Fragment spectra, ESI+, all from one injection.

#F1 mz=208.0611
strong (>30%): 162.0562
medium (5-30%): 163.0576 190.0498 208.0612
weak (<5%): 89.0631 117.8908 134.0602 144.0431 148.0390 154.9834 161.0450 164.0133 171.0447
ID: C10H10NO4+; most likely C10H9NO4 as [M+H]+. No structure assigned. Observed at 1.9 min.
Peak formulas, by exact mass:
  162.0562 C9H8NO2+ loss of CH2O2
  190.0498 C10H8NO3+ loss of H2O
  208.0612 precursor
Ranked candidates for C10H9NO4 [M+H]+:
  2-(6-hydroxy-2-oxo-1,3-dihydroindol-3-yl)acetic acid, O=C(O)CC1C(=O)Nc2cc(O)ccc21, p=0.08
  2-(7-hydroxy-2-oxo-1,3-dihydroindol-3-yl)acetic acid, O=C(O)CC1C(=O)Nc2c(O)cccc21, p=0.07
  2-(5-hydroxy-2-oxo-1,3-dihydroindol-3-yl)acetic acid, O=C(O)CC1C(=O)Nc2ccc(O)cc21 (in silico), p=0.05
  something else, p=0.80

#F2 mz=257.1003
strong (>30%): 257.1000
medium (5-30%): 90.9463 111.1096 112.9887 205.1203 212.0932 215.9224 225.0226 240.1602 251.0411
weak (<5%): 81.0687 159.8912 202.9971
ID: Not annotated. Observed at 1.9 min.

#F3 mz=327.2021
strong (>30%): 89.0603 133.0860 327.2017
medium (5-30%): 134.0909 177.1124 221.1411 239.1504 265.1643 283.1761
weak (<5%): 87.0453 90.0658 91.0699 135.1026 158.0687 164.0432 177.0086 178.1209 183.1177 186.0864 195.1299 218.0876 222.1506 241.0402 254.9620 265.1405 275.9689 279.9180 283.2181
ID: Ion formula C14H31O8+; adduct and structure open. Class: Organooxygen compounds. Observed at 2.2 min.
Peak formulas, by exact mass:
  89.0603 C4H9O2+
  133.0860 C6H13O3+
  177.1124 C8H17O4+
  239.1504 C10H23O6+ loss of C4H8O2
  265.1643 C12H25O6+ loss of C2H6O2
  283.1761 C12H27O7+ loss of C2H4O
  327.2017 precursor

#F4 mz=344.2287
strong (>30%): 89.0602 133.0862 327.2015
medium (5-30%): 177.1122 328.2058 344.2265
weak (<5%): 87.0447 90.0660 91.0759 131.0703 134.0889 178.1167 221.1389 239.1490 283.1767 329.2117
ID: Best structure, with high confidence: heptaethylene glycol, OCCOCCOCCOCCOCCOCCOCCO (C14H30O8, [M+NH4]+). Class: Organooxygen compounds. Observed at 2.2 min.
Peak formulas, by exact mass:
  89.0602 C4H9O2+
  133.0862 C6H13O3+
  177.1122 C8H17O4+
  327.2015 C14H31O8+ loss of NH3
  344.2265 precursor
Ranked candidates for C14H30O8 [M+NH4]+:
  heptaethylene glycol, OCCOCCOCCOCCOCCOCCOCCO, p=0.97
  something else, p=0.03

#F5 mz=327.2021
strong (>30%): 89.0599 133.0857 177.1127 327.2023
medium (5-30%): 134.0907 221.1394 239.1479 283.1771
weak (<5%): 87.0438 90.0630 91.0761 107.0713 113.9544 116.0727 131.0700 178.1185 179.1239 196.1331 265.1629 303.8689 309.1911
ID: Ion formula C14H31O8+; adduct and structure open. Observed at 2.3 min.
Peak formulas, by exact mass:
  87.0438 C4H7O2+
  89.0599 C4H9O2+
  107.0713 C4H11O3+
  133.0857 C6H13O3+
  177.1127 C8H17O4+
  221.1394 C10H21O5+
  283.1771 C12H27O7+ loss of C2H4O
  327.2023 precursor

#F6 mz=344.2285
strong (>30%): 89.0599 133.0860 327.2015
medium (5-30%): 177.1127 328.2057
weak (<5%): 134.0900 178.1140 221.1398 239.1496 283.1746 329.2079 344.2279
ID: Best structure, with high confidence: heptaethylene glycol, OCCOCCOCCOCCOCCOCCOCCO (C14H30O8, [M+NH4]+). Observed at 2.3 min.
Peak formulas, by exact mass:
  89.0599 C4H9O2+
  133.0860 C6H13O3+
  177.1127 C8H17O4+
  327.2015 C14H31O8+ loss of NH3
  344.2279 precursor
Ranked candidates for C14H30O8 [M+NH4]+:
  heptaethylene glycol, OCCOCCOCCOCCOCCOCCOCCO, p=0.97
  something else, p=0.03

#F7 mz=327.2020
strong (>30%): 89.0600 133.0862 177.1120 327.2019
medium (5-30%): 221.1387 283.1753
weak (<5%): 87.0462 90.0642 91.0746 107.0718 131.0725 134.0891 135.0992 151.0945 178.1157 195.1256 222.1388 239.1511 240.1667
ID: Ion formula C14H31O8+; adduct and structure open. Class: Organooxygen compounds. Observed at 2.3 min.
Peak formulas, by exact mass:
  89.0600 C4H9O2+
  133.0862 C6H13O3+
  177.1120 C8H17O4+
  221.1387 C10H21O5+
  283.1753 C12H27O7+ loss of C2H4O
  327.2019 precursor

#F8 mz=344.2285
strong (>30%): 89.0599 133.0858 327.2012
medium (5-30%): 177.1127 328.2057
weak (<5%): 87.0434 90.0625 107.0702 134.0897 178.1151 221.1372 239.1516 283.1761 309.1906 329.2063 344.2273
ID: Best structure, with high confidence: heptaethylene glycol, OCCOCCOCCOCCOCCOCCOCCO (C14H30O8, [M+NH4]+). Class: Organooxygen compounds. Observed at 2.3 min.
Peak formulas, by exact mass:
  89.0599 C4H9O2+
  133.0858 C6H13O3+
  177.1127 C8H17O4+
  327.2012 C14H31O8+ loss of NH3
  344.2273 precursor
Ranked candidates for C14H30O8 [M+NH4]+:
  heptaethylene glycol, OCCOCCOCCOCCOCCOCCOCCO, p=0.97
  something else, p=0.03

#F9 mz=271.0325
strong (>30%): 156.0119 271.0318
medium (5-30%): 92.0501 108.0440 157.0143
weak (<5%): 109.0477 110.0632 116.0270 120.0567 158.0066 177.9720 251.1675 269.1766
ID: Neutral formula C9H10N4O2S2 ([M+H]+); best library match sulfamethizole, SMILES Cc1nnc(NS(=O)(=O)c2ccc(N)cc2)s1. Belongs to Benzenoids > Benzene and substituted derivatives. Observed at 2.4 min.
Peak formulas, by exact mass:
  92.0501 C6H6N+
  108.0440 C6H6NO+
  116.0270 C3H6N3S+
  156.0119 C6H6NO2S+
  271.0318 precursor

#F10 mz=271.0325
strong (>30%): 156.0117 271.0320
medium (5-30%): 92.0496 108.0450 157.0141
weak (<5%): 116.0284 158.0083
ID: Level 2: sulfamethizole | C9H10N4O2S2 | [M+H]+ | c1(N)ccc(S(=O)(=O)Nc2nnc(C)s2)cc1. (Benzenoids > Benzene and substituted derivatives). Observed at 2.4 min.
Peak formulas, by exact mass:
  92.0496 C6H6N+
  108.0450 C6H6NO+
  116.0284 C3H6N3S+
  156.0117 C6H6NO2S+
  271.0320 precursor

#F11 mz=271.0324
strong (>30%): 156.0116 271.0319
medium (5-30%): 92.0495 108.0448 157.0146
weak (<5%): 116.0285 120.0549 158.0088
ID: Level 2: sulfamethizole | C9H10N4O2S2 | [M+H]+ | N(c1nnc(C)s1)S(=O)(=O)c1ccc(N)cc1. Class: Benzene and substituted derivatives. Observed at 2.4 min.
Peak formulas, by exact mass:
  92.0495 C6H6N+
  108.0448 C6H6NO+
  116.0285 C3H6N3S+
  156.0116 C6H6NO2S+
  158.0088 C6H8NS2+
  271.0319 precursor

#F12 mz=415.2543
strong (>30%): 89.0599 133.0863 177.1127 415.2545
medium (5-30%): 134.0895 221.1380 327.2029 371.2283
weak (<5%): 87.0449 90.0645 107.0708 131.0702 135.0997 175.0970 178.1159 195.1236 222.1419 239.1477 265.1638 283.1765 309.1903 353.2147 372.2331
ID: Putatively Nonaethylene glycol (C18H38O10, [M+H]+): O(CCO)CCOCCOCCOCCOCCOCCOCCOCCO. Observed at 2.5 min.
Peak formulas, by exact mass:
  87.0449 C4H7O2+
  89.0599 C4H9O2+
  107.0708 C4H11O3+
  131.0702 C6H11O3+
  133.0863 C6H13O3+
  175.0970 C8H15O4+
  177.1127 C8H17O4+
  195.1236 C8H19O5+
  221.1380 C10H21O5+
  283.1765 C12H27O7+
  309.1903 C14H29O7+
  327.2029 C14H31O8+ loss of C4H8O2
  371.2283 C16H35O9+ loss of C2H4O
  415.2545 precursor

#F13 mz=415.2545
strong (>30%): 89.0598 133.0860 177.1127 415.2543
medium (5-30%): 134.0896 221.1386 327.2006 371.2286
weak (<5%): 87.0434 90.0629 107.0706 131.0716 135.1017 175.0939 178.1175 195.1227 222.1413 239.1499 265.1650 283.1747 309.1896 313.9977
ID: [M+H]+, C18H38O10, OCCOCCOCCOCCOCCOCCOCCOCCOCCO, Nonaethylene glycol [level 2]. Observed at 2.6 min.
Peak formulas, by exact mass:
  87.0434 C4H7O2+
  89.0598 C4H9O2+
  107.0706 C4H11O3+
  131.0716 C6H11O3+
  133.0860 C6H13O3+
  177.1127 C8H17O4+
  195.1227 C8H19O5+
  221.1386 C10H21O5+
  239.1499 C10H23O6+
  265.1650 C12H25O6+
  283.1747 C12H27O7+
  327.2006 C14H31O8+ loss of C4H8O2
  371.2286 C16H35O9+ loss of C2H4O
  415.2543 precursor

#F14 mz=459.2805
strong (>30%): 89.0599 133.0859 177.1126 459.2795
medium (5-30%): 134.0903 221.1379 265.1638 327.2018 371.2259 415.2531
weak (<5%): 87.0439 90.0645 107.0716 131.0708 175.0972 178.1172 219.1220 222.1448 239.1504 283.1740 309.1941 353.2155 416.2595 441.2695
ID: Level 2: decaethylene glycol | C20H42O11 | [M+H]+ | OCCOCCOCCOCCOCCOCCOCCOCCOCCOCCO. Compound class: Organic oxygen compounds / Organooxygen compounds. Observed at 2.6 min.
Peak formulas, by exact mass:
  87.0439 C4H7O2+
  89.0599 C4H9O2+
  131.0708 C6H11O3+
  133.0859 C6H13O3+
  175.0972 C8H15O4+
  177.1126 C8H17O4+
  221.1379 C10H21O5+
  239.1504 C10H23O6+
  327.2018 C14H31O8+
  415.2531 C18H39O10+ loss of C2H4O
  441.2695 C20H41O10+ loss of H2O
  459.2795 precursor

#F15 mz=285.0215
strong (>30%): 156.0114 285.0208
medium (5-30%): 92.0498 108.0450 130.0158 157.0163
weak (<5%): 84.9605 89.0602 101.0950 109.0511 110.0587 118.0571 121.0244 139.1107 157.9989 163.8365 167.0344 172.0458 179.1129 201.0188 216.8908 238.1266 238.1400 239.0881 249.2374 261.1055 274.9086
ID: Level 3: C10H9ClN4O2S | [M+H]+ | Sulfachloropyridazine or isomer | Nc1ccc(S(=O)(=O)Nc2ccc(Cl)nn2)cc1 The isomer Sulfaclozine (Nc1ccc(S(=O)(=O)Nc2cncc(Cl)n2)cc1) fits about as well. Class: Benzenoids / Benzene and substituted derivatives. Observed at 2.7 min.
Peak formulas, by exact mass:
  92.0498 C6H6N+
  108.0450 C6H6NO+
  156.0114 C6H6NO2S+
  285.0208 precursor

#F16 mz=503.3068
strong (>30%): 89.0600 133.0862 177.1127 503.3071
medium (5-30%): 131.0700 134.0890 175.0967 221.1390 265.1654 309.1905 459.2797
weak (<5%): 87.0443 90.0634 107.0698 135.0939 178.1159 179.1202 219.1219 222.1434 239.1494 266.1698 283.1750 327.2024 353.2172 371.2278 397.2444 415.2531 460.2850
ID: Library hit: undecaethylene glycol; C22H46O12; [M+H]+; OCCOCCOCCOCCOCCOCCOCCOCCOCCOCCOCCO. Observed at 2.7 min.
Peak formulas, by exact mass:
  87.0443 C4H7O2+
  89.0600 C4H9O2+
  107.0698 C4H11O3+
  131.0700 C6H11O3+
  133.0862 C6H13O3+
  175.0967 C8H15O4+
  177.1127 C8H17O4+
  221.1390 C10H21O5+
  239.1494 C10H23O6+
  265.1654 C12H25O6+
  283.1750 C12H27O7+
  327.2024 C14H31O8+
  503.3071 precursor

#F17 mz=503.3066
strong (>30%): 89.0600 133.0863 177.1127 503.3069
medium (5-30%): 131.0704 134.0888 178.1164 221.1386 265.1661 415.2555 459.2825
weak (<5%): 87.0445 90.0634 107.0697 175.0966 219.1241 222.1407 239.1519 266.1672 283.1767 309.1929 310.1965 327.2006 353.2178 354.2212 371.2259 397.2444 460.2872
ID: Putatively undecaethylene glycol (C22H46O12, [M+H]+): OCCOCCOCCOCCOCCOCCOCCOCCOCCOCCOCCO. Compound class: Organic oxygen compounds > Organooxygen compounds. Observed at 2.8 min.
Peak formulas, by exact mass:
  87.0445 C4H7O2+
  89.0600 C4H9O2+
  107.0697 C4H11O3+
  131.0704 C6H11O3+
  133.0863 C6H13O3+
  175.0966 C8H15O4+
  177.1127 C8H17O4+
  221.1386 C10H21O5+
  265.1661 C12H25O6+
  283.1767 C12H27O7+
  327.2006 C14H31O8+
  459.2825 C20H43O11+ loss of C2H4O
  503.3069 precursor

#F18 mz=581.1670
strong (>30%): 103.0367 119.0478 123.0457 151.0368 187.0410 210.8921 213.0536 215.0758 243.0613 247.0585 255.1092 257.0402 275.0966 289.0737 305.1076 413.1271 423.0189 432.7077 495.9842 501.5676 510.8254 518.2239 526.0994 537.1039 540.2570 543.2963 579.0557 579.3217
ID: Not annotated. Observed at 2.8 min.

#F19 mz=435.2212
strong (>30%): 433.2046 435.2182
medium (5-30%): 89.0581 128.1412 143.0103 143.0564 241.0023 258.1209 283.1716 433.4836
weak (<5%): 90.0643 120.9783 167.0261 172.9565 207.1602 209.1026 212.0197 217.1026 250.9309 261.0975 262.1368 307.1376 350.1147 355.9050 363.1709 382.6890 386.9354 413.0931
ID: Not annotated. Observed at 2.9 min.

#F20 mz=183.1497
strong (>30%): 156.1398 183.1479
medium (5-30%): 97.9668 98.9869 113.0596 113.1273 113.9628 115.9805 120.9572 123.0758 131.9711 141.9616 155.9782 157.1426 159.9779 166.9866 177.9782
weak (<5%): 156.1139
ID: Unassigned. Observed at 3.1 min.

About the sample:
Species: Homo sapiens
Acquired on: maXis
Study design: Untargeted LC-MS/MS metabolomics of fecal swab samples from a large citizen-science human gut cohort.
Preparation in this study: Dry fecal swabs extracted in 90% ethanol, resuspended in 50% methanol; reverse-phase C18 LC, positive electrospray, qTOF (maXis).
Material: feces
Extract: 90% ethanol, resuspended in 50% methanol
Data set: AmericanGut3K dataset
Accession: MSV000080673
